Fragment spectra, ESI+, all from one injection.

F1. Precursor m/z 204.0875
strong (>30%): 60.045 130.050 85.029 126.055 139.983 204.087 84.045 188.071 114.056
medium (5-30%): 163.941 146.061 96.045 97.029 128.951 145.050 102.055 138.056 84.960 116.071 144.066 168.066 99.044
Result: Ion formula C8H14NO5+; adduct and structure open. Eluted at 2.1 min.
Chance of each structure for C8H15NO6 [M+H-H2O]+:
- 11% N-Acetyl-glucopyranosylamine, CC(=O)NC1OC(CO)C(O)C(O)C1O
- 89% something else
Peak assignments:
- 60.045 C2H6NO+
- 84.045 C4H6NO+
- 85.029 C4H5O2+
- 96.045 C5H6NO+
- 97.029 C5H5O2+
- 99.044 C5H7O2+
- 102.055 C4H8NO2+
- 114.056 C5H8NO2+ (loss of C3H6O3)
- 116.071 C5H10NO2+ (loss of C3H4O3)
- 126.055 C6H8NO2+ (loss of C2H6O3)
- 130.050 C5H8NO3+ (loss of C3H6O2)
- 138.056 C7H8NO2+ (loss of CH6O3)
- 144.066 C6H10NO3+ (loss of C2H4O2)
- 145.050 C6H9O4+ (loss of C2H5NO)
- 168.066 C8H10NO3+ (loss of 2 H2O)
- 204.087 C8H14NO5+ (precursor)

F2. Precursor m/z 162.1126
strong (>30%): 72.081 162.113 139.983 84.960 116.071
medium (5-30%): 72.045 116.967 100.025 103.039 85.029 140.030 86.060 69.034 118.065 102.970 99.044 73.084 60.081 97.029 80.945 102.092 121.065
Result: Ion formula C7H16NO3+; adduct and structure open. Eluted at 2.1 min.
Peak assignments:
- 60.081 C3H10N+
- 69.034 C4H5O+ (loss of C3H11NO2)
- 72.045 C3H6NO+ (loss of C4H10O2)
- 72.081 C4H10N+ (loss of C3H6O3)
- 85.029 C4H5O2+ (loss of C3H11NO)
- 86.060 C4H8NO+ (loss of C3H8O2)
- 99.044 C5H7O2+ (loss of C2H9NO)
- 102.092 C5H12NO+ (loss of C2H4O2)
- 103.039 C4H7O3+ (loss of C3H9N)
- 116.071 C5H10NO2+ (loss of C2H6O)
- 162.113 C7H16NO3+ (precursor)

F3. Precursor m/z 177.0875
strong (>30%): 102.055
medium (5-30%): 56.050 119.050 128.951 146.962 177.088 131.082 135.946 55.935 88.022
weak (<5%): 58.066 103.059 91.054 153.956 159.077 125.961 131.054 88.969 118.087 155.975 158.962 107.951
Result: Ion C6H13N2O4+, likely [M+H]+ of C6H12N2O4; structure open. Likely class: Carboxylic acids and derivatives. Eluted at 2.1 min.
Chance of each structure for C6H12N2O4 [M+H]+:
- 45% Ethylenediaminediacetic acid, O=C(O)CNCCNCC(=O)O
- 25% 2-amino-3-(carboxymethylamino)butanoic acid, CC(NCC(=O)O)C(N)C(=O)O
- 6% 2-amino-4-(2-aminoacetyl)oxybutanoic acid, NCC(=O)OCCC(N)C(=O)O
- 24% something else
Peak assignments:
- 56.050 C3H6N+
- 58.066 C3H8N+
- 102.055 C4H8NO2+ (loss of C2H5NO2)
- 131.082 C5H11N2O2+ (loss of CH2O2)
- 177.088 C6H13N2O4+ (precursor)

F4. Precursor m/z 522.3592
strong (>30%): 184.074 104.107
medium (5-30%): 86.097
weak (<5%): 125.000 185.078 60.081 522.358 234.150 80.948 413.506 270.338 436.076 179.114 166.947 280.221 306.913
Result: lysophosphatidylcholine; LPC 18:1; C26H52NO7P; [M+H]+. Double-bond position and branching are not determined. Eluted at 2.2 min.
Peak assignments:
- 86.097 C5H12N+
- 104.107 C5H14NO+
- 184.074 C5H15NO4P+
- 522.358 C26H53NO7P+ (precursor)

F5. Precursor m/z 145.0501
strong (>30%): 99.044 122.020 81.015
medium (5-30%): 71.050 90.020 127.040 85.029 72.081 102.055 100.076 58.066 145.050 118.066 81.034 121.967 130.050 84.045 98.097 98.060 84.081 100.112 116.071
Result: Ion formula C6H9O4+; adduct and structure open. Eluted at 2.2 min.
Peak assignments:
- 71.050 C4H7O+ (loss of C2H2O3)
- 81.034 C5H5O+ (loss of CH2O2 + H2O)
- 85.029 C4H5O2+ (loss of C2H4O2)
- 99.044 C5H7O2+ (loss of CH2O2)
- 127.040 C6H7O3+ (loss of H2O)
- 145.050 C6H9O4+ (precursor)

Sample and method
Organism: Mus musculus
Instrument: Q Exactive
Preparation in this study: Blood plasma untargeted LC-MS/MS on a Q Exactive.
This injection: time: 10 weeks; material: blood plasma
Study: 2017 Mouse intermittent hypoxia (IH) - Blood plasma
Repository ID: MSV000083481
